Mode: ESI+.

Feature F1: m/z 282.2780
95.0852:80[C7H11+] 97.1009:126[C7H13+] 109.1010:70[C8H13+] 111.1166:93[C8H15+] 114.0912:101[C6H12NO+] 121.1011:70[C9H13+] 128.1069:92[C7H14NO+] 135.1167:110[C10H15+] 142.1227:64[C8H16NO+] 149.1324:103[C11H17+] 163.1481:66 247.2419:340[C18H31+] 265.2525:320[C18H33O+] 282.2789:999[precursor]
ID: [M+H]+ of FA 18:1 amide, C18H35NO; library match, given at the level the spectrum supports. Retention time: 2275 s.

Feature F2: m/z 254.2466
95.0852:36[C7H11+] 97.1009:54[C7H13+] 109.1009:35[C8H13+] 114.0912:50[C6H12NO+] 121.1011:32[C9H13+] 123.1167:33[C9H15+] 128.1068:46[C7H14NO+] 135.1167:53[C10H15+] 142.1225:33[C8H16NO+] 149.1325:45 163.1481:42 219.2106:247[C16H27+] 237.2211:245[C16H29O+] 254.2476:999[precursor]
ID: C16H32NO+; most likely C16H31NO as [M+H]+. No structure assigned. Class: Fatty Acyls. Estimated probability 0.91. Retention time: 2287 s.

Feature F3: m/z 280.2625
95.0852:56[C7H11+] 109.1009:63[C8H13+] 114.0912:41[C6H12NO+] 123.1167:51[C9H15+] 128.1068:40[C7H14NO+] 135.1166:42[C10H15+] 149.1324:49[C11H17+] 161.1325:39 163.1479:40[C12H19+] 165.1637:53[C12H21+] 179.1792:44[C13H23+] 245.2260:371[C18H29+] 263.2366:629[C18H31O+] 280.2632:999[precursor]
ID: Ion formula C18H34NO+; adduct and structure open. Class: Fatty Acyls. Estimated probability 1.00. Retention time: 2318 s.

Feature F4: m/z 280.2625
95.0852:50[C7H11+] 109.1010:62[C8H13+] 114.0912:42[C6H12NO+] 123.1167:47[C9H15+] 149.1324:40[C11H17+] 151.1481:35[C11H19+] 161.1325:36 163.1481:41[C12H19+] 165.1636:54[C12H21+] 170.1539:36[C10H20NO+] 179.1794:45[C13H23+] 245.2261:377[C18H29+] 263.2367:591[C18H31O+] 280.2633:999[precursor]
ID: Ion formula C18H34NO+; adduct and structure open. Class: Fatty Acyls. Estimated probability 1.00. Retention time: 2386 s.

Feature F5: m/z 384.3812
90.0546:55[C3H8NO2+] 94.0905:40 103.0751:555[C5H11O2+] 128.9539:115 134.8418:34 149.9256:40 156.1373:75[C9H18NO+] 173.0207:45 269.2465:67[C17H33O2+] 323.3303:999[C22H43O+] 354.3788:51 366.3724:691[C24H48NO+] 384.3832:477[precursor]
ID: C24H50NO2+; most likely C24H49NO2 as [M+H]+. No structure assigned. Estimated probability 0.73. Retention time: 2400 s.
Candidates for C24H49NO2 [M+H]+, with the chance of each: NAE 22:0, CCCCCCCCCCCCCCCCCCCCCC(=O)NCCO (0.16); other (0.84)

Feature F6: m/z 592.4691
104.1067:999[C5H14NO+] 124.9996:38 184.0730:196[C5H15NO4P+] 592.4683:579[precursor]
ID: [M+H]+ of LPC O-24:1, C32H66NO6P. Estimated probability 0.94. Retention time: 2409 s.

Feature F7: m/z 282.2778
95.0852:76[C7H11+] 97.1008:125[C7H13+] 109.1010:65[C8H13+] 111.1166:94[C8H15+] 114.0911:102[C6H12NO+] 121.1010:61[C9H13+] 128.1069:82[C7H14NO+] 135.1167:109[C10H15+] 142.1226:65[C8H16NO+] 149.1324:100[C11H17+] 163.1480:72 247.2418:349[C18H31+] 265.2524:301[C18H33O+] 282.2787:999[precursor]
ID: Lipid FA 18:1 amide (C18H35NO, [M+H]+), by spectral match. Compound class: fatty acid amide. Retention time: 2411 s.

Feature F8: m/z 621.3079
147.1167:227[C11H15+] 159.0804:195[C11H11O+] 213.1640:176[C16H21+] 215.1428:510[C15H19O+] 223.0517:999[C11H12O3P+] 271.2054:823[C19H27O+] 279.1141:760[C15H20O3P+] 335.1765:260[C19H28O3P+] 377.0915:184[C15H23O7P2+] 397.0592:193[C17H19O7P2+] 433.1534:867[C19H31O7P2+] 453.1218:675[C21H27O7P2+] 509.1843:662[C25H35O7P2+] 621.3094:873[precursor]
ID: C33H51O7P2+; most likely C33H50O7P2 as [M+H]+. No structure assigned. Estimated probability 0.96. Retention time: 2415 s.
Candidates for C33H50O7P2 [M+H]+, with the chance of each: CC(C)(C)c1ccc(OP2OCC3(CO2)COP(=O)(Oc2ccc(C(C)(C)C)cc2C(C)(C)C)OC3)c(C(C)(C)C)c1 (0.30); CC(C)(C)c1ccc(OP2(=O)OCC3(CO2)COP(=O)(c2ccc(C(C)(C)C)cc2C(C)(C)C)OC3)c(C(C)(C)C)c1 (in silico) (0.04); other (0.66)

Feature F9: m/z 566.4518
104.1067:999[C5H14NO+] 124.9996:75[C2H6O4P+] 184.0730:374[C5H15NO4P+] 566.4530:132[precursor]
ID: Ion formula C30H65NO6P+; adduct and structure open. Class: Glycerophospholipids. Estimated probability 1.00. Retention time: 2424 s.

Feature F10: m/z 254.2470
95.0851:28[C7H11+] 97.1008:46[C7H13+] 109.1008:30[C8H13+] 114.0912:52[C6H12NO+] 121.1011:30[C9H13+] 123.1166:32[C9H15+] 128.1068:42[C7H14NO+] 135.1166:53[C10H15+] 142.1224:31[C8H16NO+] 149.1323:49 163.1481:36 219.2104:249[C16H27+] 237.2209:229[C16H29O+] 254.2474:999[precursor]
ID: C16H32NO+; most likely C16H31NO as [M+H]+. No structure assigned. Estimated probability 0.91. Retention time: 2449 s.

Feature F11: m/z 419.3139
149.0231:999[C8H5O3+]
ID: C26H43O4+; most likely C26H42O4 as [M+H]+. No structure assigned. Estimated probability 0.77. Retention time: 2473 s.
Candidates for C26H42O4 [M+H]+, with the chance of each: Diisononyl phthalate, CC(C)CCCCCCOC(=O)c1ccccc1C(=O)OCCCCCCC(C)C (0.30); CCCCC(C)COC(=O)c1ccccc1C(=O)OCCC(C)CC(C)CCCC (0.06); Dinonyl phthalate, CCCCCCCCCOC(=O)c1ccccc1C(=O)OCCCCCCCCC (0.05); 2-O-butan-2-yl 1-O-tetradecyl benzene-1,2-dicarboxylate, CCCCCCCCCCCCCCOC(=O)c1ccccc1C(=O)OC(C)CC (0.05); Octyl decyl phthalate, CCCCCCCCCCOC(=O)c1ccccc1C(=O)OCCCCCCCC (0.04); other (0.50)

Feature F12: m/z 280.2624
95.0851:58[C7H11+] 109.1008:67[C8H13+] 114.0911:40[C6H12NO+] 123.1165:47[C9H15+] 135.1167:41[C10H15+] 149.1323:43[C11H17+] 151.1480:41[C11H19+] 163.1478:47[C12H19+] 165.1635:58[C12H21+] 175.1478:40 179.1792:47[C13H23+] 245.2259:406[C18H29+] 263.2365:668[C18H31O+] 280.2630:999[precursor]
ID: Ion formula C18H34NO+; adduct and structure open. Estimated probability 1.00. Retention time: 2475 s.

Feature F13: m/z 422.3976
95.0851:442[C7H11+] 97.1008:262[C7H13+] 107.0852:249[C8H11+] 109.1009:354[C8H13+] 121.1010:763[C9H13+] 123.1166:250[C9H15+] 135.1166:710[C10H15+] 149.1323:391[C11H17+] 359.3666:999[C26H47+] 369.3512:307[C27H45+] 377.3775:242[C26H49O+] 387.3615:423[C27H47O+] 405.3719:514[C27H49O2+] 422.3987:318[precursor]
ID: Ion formula probably C27H52NO2+. Estimated probability 0.89. Retention time: 2489 s.

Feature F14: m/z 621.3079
159.0801:61[C11H11O+] 213.1636:80[C16H21+] 215.1426:182[C15H19O+] 223.0513:239[C11H12O3P+] 243.1734:61[C17H23O+] 271.2051:392[C19H27O+] 279.1137:364[C15H20O3P+] 335.1761:234[C19H28O3P+] 397.0610:50[C17H19O7P2+] 433.1530:242[C19H31O7P2+] 453.1217:294[C21H27O7P2+] 509.1839:680[C25H35O7P2+] 565.2468:83[C29H43O7P2+] 621.3087:999[precursor]
ID: C33H51O7P2+; most likely C33H50O7P2 as [M+H]+. No structure assigned. Class: Benzene and substituted derivatives. Estimated probability 0.96. Retention time: 2490 s.
Candidates for C33H50O7P2 [M+H]+, with the chance of each: CC(C)(C)c1ccc(OP2OCC3(CO2)COP(=O)(Oc2ccc(C(C)(C)C)cc2C(C)(C)C)OC3)c(C(C)(C)C)c1 (0.30); CC(C)(C)c1ccc(OP2(=O)OCC3(CO2)COP(=O)(c2ccc(C(C)(C)C)cc2C(C)(C)C)OC3)c(C(C)(C)C)c1 (in silico) (0.04); other (0.66)

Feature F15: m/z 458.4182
98.0960:23 116.1069:24 156.1383:134[C9H18NO+] 174.1486:999[C9H20NO2+] 325.3095:532[C21H41O2+] 402.2259:26 440.4091:60[C27H54NO3+] 458.4201:952[precursor]
ID: C27H56NO4+; most likely C27H55NO4 as [M+H]+. No structure assigned. Class: Fatty Acyls. Estimated probability 0.94. Retention time: 2507 s.
Candidates for C27H55NO4 [M+H]+, with the chance of each: CCCCCCCCCCCCCCCCCC(=O)OC(C)CN(CC(C)O)CC(C)O (in silico) (0.10); other (0.90)

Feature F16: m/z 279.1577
95.0852:268[C7H11+] 108.9016:122 109.1008:241[C8H13+] 123.0807:124[C8H11O+] 123.1164:166[C9H15+] 123.1368:101 137.0960:125[C9H13O+] 149.0232:999[C8H5O3+] 163.1465:174 175.9018:107 221.2543:106 255.2010:136 261.2204:247 262.2229:162
ID: C16H23O4+; most likely C16H22O4 as [M+H]+. No structure assigned. Class: Benzene and substituted derivatives. Estimated probability 0.93. Retention time: 2521 s.
Candidates for C16H22O4 [M+H]+, with the chance of each: Dibutyl phthalate, CCCCOC(=O)c1ccccc1C(=O)OCCCC (0.30); Diisobutyl phthalate, CC(C)COC(=O)c1ccccc1C(=O)OCC(C)C (0.05); other (0.65)

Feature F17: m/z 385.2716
91.0538:990[C7H7+] 93.0695:866[C7H9+] 95.0851:647[C7H11+] 105.0694:739[C8H9+] 107.0851:525[C8H11+] 117.0698:437[C9H9+] 119.0853:735[C9H11+] 121.1009:416[C9H13+] 131.0854:651[C10H11+] 133.1008:480[C10H13+] 145.1010:488[C11H13+] 147.1167:291[C11H15+] 342.3721:356 385.2726:999[precursor]
ID: Ion formula C25H37O3+; adduct and structure open. Estimated probability 1.00. Retention time: 2527 s.

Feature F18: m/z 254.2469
95.0852:29[C7H11+] 97.1008:49[C7H13+] 109.1009:31[C8H13+] 114.0911:53[C6H12NO+] 121.1010:33[C9H13+] 123.1166:37[C9H15+] 128.1068:44[C7H14NO+] 135.1167:54[C10H15+] 142.1225:29[C8H16NO+] 149.1324:54 163.1479:38 219.2104:255[C16H27+] 237.2210:233[C16H29O+] 254.2475:999[precursor]
ID: C16H32NO+; most likely C16H31NO as [M+H]+. No structure assigned. Class: Fatty Acyls. Estimated probability 0.91. Retention time: 2530 s.

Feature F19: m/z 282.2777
95.0852:80[C7H11+] 97.1009:124[C7H13+] 109.1010:67[C8H13+] 111.1166:96[C8H15+] 114.0912:100[C6H12NO+] 121.1011:69[C9H13+] 128.1069:84[C7H14NO+] 135.1167:110[C10H15+] 142.1226:63[C8H16NO+] 149.1324:101[C11H17+] 163.1481:72 247.2419:353[C18H31+] 265.2524:312[C18H33O+] 282.2788:999[precursor]
ID: FA 18:1 amide, C18H35NO, [M+H]+ (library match). Retention time: 2541 s.

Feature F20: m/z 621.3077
159.0804:61[C11H11O+] 193.0414:54 213.1634:86[C16H21+] 215.1425:215[C15H19O+] 223.0513:286[C11H12O3P+] 243.1738:66[C17H23O+] 271.2051:356[C19H27O+] 279.1138:411[C15H20O3P+] 335.1761:269[C19H28O3P+] 433.1527:259[C19H31O7P2+] 453.1216:342[C21H27O7P2+] 509.1837:744[C25H35O7P2+] 565.2455:88[C29H43O7P2+] 621.3088:999[precursor]
ID: C33H51O7P2+; most likely C33H50O7P2 as [M+H]+. No structure assigned. Estimated probability 0.96. Retention time: 2551 s.
Candidates for C33H50O7P2 [M+H]+, with the chance of each: CC(C)(C)c1ccc(OP2OCC3(CO2)COP(=O)(Oc2ccc(C(C)(C)C)cc2C(C)(C)C)OC3)c(C(C)(C)C)c1 (0.30); CC(C)(C)c1ccc(OP2(=O)OCC3(CO2)COP(=O)(c2ccc(C(C)(C)C)cc2C(C)(C)C)OC3)c(C(C)(C)C)c1 (in silico) (0.04); other (0.66)

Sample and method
Source: Homo sapiens
Acquired on: LTQ Orbitrap Velos
This injection: time: 12 hours; method: lipidomics, positive mode; treatment: icMERS-CoV infection; material: Calu-3 2B4 cells
Study: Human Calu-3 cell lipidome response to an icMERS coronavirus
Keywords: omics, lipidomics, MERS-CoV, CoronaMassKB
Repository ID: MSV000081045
